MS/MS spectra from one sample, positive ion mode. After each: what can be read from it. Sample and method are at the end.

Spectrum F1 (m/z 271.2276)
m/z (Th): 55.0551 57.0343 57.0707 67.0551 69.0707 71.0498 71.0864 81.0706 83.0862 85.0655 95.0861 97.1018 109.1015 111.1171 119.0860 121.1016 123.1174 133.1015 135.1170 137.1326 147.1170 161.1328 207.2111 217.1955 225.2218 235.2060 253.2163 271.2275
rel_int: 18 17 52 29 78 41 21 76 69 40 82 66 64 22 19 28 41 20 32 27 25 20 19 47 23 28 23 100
label: [C4H7+] [C3H5O+] [C4H9+] [C5H7+] [C5H9+] [C4H7O+] [C5H11+] [C6H9+ (C10H22O3 lost)] [C6H11+ (C10H20O3 lost)] [C5H9O+ (C11H22O2 lost)] [C7H11+ (C9H20O3 lost)] [C7H13+ (C9H18O3 lost)] [C8H13+ (C8H18O3 lost)] [C8H15+ (C8H16O3 lost)] - [C9H13+ (C7H18O3 lost)] [C9H15+ (C7H16O3 lost)] - [C10H15+ (C6H16O3 lost)] [C10H17+ (C6H14O3 lost)] - - - - - [C16H27O+ (2 H2O lost)] [C16H29O2+ (H2O lost)] [C16H31O3+ (precursor)]
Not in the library, but it fragments like FA 16:1 offset by +15.9949 = +O. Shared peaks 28, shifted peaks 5. So [M+H]+ of C16H30O3. Likely change: an extra oxygen (hydroxylated or oxidized form). The formula is firmer than the structure. It comes off at 665 s.

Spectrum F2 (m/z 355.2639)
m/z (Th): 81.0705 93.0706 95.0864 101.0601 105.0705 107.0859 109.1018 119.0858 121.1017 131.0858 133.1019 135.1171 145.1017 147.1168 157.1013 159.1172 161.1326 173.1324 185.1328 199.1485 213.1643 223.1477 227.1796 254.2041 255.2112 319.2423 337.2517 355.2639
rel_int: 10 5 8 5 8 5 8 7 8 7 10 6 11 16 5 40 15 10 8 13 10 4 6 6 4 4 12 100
label: [C6H9+] [C7H9+] [C7H11+] [C5H9O2+] [C8H9+] [C8H11+] [C8H13+] [C9H11+] [C9H13+] [C10H11+] [C10H13+] [C10H15+] [C11H13+] [C11H15+] [C12H13+ (C12H22O2 lost)] [C12H15+ (C12H20O2 lost)] [C12H17+ (C12H18O2 lost)] [C13H17+ (C11H18O2 lost)] [C14H17+ (C10H18O2 lost)] [C15H19+ (C9H16O2 lost)] [C16H21+ (C8H14O2 lost)] - [C17H23+ (C7H12O2 lost)] [C19H26+•] [C19H27+ (C5H8O2 lost)] [C24H31+ (2 H2O lost)] - [C24H35O2+ (precursor)]
The ion is C24H35O2+. Class: Steroids and steroid derivatives. It comes off at 550 s.

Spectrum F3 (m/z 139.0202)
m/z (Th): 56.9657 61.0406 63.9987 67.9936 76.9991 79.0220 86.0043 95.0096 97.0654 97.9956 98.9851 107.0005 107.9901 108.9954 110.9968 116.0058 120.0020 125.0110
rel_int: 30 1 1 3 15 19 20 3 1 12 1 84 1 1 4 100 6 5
Unassigned. It comes off at 472 s.

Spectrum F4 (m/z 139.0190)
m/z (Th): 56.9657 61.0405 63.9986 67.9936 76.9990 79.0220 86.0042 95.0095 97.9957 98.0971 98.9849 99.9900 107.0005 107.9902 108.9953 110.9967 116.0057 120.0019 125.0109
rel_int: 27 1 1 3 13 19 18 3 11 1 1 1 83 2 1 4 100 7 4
Unknown. It comes off at 508 s.

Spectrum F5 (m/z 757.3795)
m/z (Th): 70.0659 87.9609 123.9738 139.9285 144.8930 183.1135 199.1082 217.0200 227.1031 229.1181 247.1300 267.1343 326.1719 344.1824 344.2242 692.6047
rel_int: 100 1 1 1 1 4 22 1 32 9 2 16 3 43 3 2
Not annotated. It comes off at 486 s.

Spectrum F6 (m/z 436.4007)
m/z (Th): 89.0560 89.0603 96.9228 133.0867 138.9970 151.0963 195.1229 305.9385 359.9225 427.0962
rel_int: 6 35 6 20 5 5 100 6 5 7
label: - - - - - [C6H15O4+] [C8H19O5+] - - -
Likely formula C24H50O5 ([M+NH4]+, ion C24H54NO5+). Class: Organooxygen compounds. It comes off at 714 s.
Candidates for C24H50O5 [M+NH4]+, with the chance of each: 2-[2-[2-(2-hexadecoxyethoxy)ethoxy]ethoxy]ethanol, CCCCCCCCCCCCCCCCOCCOCCOCCOCCO, p=0.51; not listed, p=0.49

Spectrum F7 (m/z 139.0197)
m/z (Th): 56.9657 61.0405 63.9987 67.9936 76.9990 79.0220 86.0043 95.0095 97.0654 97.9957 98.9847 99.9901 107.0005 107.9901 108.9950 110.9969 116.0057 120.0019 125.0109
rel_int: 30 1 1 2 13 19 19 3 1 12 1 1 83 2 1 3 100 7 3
No annotation. It comes off at 493 s.

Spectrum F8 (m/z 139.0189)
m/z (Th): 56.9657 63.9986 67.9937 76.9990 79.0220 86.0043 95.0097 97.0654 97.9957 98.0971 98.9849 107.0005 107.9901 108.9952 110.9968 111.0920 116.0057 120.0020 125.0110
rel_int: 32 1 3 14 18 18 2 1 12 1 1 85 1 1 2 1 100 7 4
Unassigned. It comes off at 487 s.

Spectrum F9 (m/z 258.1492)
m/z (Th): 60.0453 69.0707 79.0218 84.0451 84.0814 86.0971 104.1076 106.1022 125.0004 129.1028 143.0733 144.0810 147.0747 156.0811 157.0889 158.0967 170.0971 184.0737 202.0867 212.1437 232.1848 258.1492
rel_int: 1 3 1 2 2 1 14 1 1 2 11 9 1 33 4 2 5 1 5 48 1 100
label: - [C5H9+ (C11H11NO2 lost)] - [C4H6NO+ (C12H14O lost)] [C5H10N+ (C11H10O2 lost)] - [C5H14NO+ (C11H6O lost)] - - - [C10H9N+•] [C10H10N+ (C6H10O2 lost)] - [C11H10N+ (C5H10O2 lost)] - - [C12H12N+ (C4H8O2 lost)] - [C12H12NO2+ (C4H8 lost)] [C15H18N+ (CH2O2 lost)] - [C16H20NO2+ (precursor)]
Likely formula C16H19NO2 ([M+H]+, ion C16H20NO2+). Class: Carboxylic acids and derivatives. It comes off at 641 s.
Candidates for C16H19NO2 [M+H]+, with the chance of each: 4-methyl-2-(naphthalen-2-ylamino)pentanoic acid, CC(C)CC(Nc1ccc2ccccc2c1)C(=O)O, p=0.15; not listed, p=0.85

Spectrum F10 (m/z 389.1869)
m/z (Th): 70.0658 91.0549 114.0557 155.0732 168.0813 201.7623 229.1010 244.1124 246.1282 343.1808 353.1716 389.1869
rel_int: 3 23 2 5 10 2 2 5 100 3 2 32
label: - [C7H7+] - - [C12H10N+] - - [C18H14N+ (C6H11NO3 lost)] [C18H16N+ (C6H9NO3 lost)] - - [C24H25N2O3+ (precursor)]
Likely formula C24H24N2O3 ([M+H]+, ion C24H25N2O3+). It comes off at 632 s.

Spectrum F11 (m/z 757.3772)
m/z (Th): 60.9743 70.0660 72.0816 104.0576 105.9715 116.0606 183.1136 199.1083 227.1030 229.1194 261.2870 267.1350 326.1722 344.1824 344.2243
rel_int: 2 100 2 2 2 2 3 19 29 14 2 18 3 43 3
Unknown. It comes off at 485 s.

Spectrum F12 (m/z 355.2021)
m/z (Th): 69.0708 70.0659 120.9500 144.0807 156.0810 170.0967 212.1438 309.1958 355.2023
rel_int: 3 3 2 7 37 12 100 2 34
label: - - - [C10H10N+] [C11H10N+ (C10H17NO3 lost)] [C12H12N+ (C9H15NO3 lost)] [C15H18N+ (C6H9NO3 lost)] - [C21H27N2O3+ (precursor)]
The ion is C21H27N2O3+. It comes off at 629 s.

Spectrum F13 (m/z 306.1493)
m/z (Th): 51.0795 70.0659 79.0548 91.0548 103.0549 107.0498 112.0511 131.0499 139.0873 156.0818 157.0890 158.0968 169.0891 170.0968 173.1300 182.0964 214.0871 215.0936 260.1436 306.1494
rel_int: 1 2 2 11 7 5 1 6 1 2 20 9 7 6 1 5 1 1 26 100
label: - [C4H8N+] [C6H7+] [C7H7+] [C8H7+] [C7H7O+ (C13H13NO lost)] - [C9H7O+ (C11H13NO lost)] - [C11H10N+ (C9H10O2 lost)] [C11H11N+•] [C11H12N+ (C9H8O2 lost)] [C12H11N+•] [C12H12N+ (C8H8O2 lost)] - [C13H12N+ (C7H8O2 lost)] [C13H12NO2+ (C7H8 lost)] - [C19H18N+ (CH2O2 lost)] [C20H20NO2+ (precursor)]
Likely formula C20H19NO2 ([M+H]+, ion C20H20NO2+). It comes off at 650 s.
Candidates for C20H19NO2 [M+H]+, with the chance of each: 2-(2-methyl-5-phenylpyrrol-1-yl)-3-phenylpropanoic acid, Cc1ccc(-c2ccccc2)n1C(Cc1ccccc1)C(=O)O, p=0.45; not listed, p=0.55

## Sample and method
Organism: Bacteroides vulgatus
Mass spectrometer: Q Exactive
Time: 24 h
Extract: methanol-water 1:1
Method: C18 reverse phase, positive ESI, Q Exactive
Strain: ATCC 8482
Treatment: no chemical mixture (control)
Dataset: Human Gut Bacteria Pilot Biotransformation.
